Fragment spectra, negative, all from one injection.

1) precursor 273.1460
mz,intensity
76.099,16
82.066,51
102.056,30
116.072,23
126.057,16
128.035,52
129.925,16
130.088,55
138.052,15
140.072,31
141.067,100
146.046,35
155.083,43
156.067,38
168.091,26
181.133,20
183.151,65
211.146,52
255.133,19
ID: Ion C12H21N2O5-, likely [M-H]- of C12H22N2O5; structure open. Likely class: Carboxylic acids and derivatives. Confidence 0.92. Elutes at 3.9 min. Energy setting: 30.
Assigned peaks: 211.146 C11H19N2O2- (loss of CH2O3); 183.151 C10H19N2O- (loss of C2H2O4); 168.091 C8H12N2O2-•; 156.067 C7H10NO3- (loss of C5H11NO2); 155.083 C7H11N2O2- (loss of C5H10O3); 146.046 C5H8NO4- (loss of C7H13NO); 141.067 C6H9N2O2- (loss of C6H12O3); 140.072 C7H10NO2- (loss of C5H11NO3); 130.088 C6H12NO2- (loss of C6H9NO3); 128.035 C5H6NO3- (loss of C7H15NO2); 126.057 C6H8NO2- (loss of C6H13NO3); 116.072 C5H10NO2- (loss of C7H11NO3); 102.056 C4H8NO2- (loss of C8H13NO3); 82.066 C5H8N- (loss of C7H13NO5)

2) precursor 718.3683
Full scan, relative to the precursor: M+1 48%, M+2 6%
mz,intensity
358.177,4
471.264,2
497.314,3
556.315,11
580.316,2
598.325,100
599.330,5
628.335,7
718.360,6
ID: No annotation. Elutes at 3.9 min. Energy setting: 30.

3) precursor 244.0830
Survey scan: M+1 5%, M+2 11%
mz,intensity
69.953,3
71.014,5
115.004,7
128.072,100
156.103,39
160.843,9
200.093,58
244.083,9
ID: Ion C10H14NO6-, likely [M-H]- of C10H15NO6; structure open. Likely class: Carboxylic acids and derivatives. Confidence 0.99. Elutes at 3.9 min. Energy setting: 30.
Assigned peaks: 244.083 C10H14NO6- (precursor); 200.093 C9H14NO4- (loss of CO2); 156.103 C8H14NO2- (loss of C2O4); 128.072 C6H10NO2- (loss of C4H4O4); 115.004 C4H3O4- (loss of C6H11NO2); 71.014 C3H3O2- (loss of C7H11NO4)
Structure candidates for C10H15NO6 [M-H]-, most likely first: O=C(O)CC(C(=O)O)N1CCCCC1C(=O)O (in silico): 0.17; none of these: 0.83

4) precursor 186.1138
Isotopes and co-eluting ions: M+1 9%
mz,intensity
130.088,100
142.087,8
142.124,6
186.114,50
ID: Ion C9H16NO3-, likely [M-H]- of C9H17NO3; structure open. Likely class: Carboxylic acids and derivatives. Confidence 1.00. Elutes at 3.9 min. Energy setting: 30.
Assigned peaks: 186.114 C9H16NO3- (precursor); 142.124 C8H16NO- (loss of CO2); 142.087 C7H12NO2- (loss of C2H4O); 130.088 C6H12NO2- (loss of C3H4O)

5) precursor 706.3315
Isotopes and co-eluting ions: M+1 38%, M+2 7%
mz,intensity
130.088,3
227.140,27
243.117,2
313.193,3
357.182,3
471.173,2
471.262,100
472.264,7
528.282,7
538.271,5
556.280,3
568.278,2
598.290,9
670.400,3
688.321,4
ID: C34H47ClF2N7O5- fits the precursor and fragments; [M-H]- of C34H48ClF2N7O5. Structure not assigned. Elutes at 3.9 min. Energy setting: 30.
Assigned peaks: 598.290 C30H41ClN7O4- (loss of C4H6F2O)

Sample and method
Source: Lacticaseibacillus casei
Acquired on: Thermo Orbitrap Exploris 120
Study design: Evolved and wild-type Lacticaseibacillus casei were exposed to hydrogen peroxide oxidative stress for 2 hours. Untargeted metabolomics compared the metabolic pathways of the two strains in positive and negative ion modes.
Run details: material: bacterial cells; treatment: hydrogen peroxide oxidative stress; method: negative ion mode, reversed phase; time: 2 hours; genotype: evolved strain; dose: 1.5 mM; medium: MRS
Project: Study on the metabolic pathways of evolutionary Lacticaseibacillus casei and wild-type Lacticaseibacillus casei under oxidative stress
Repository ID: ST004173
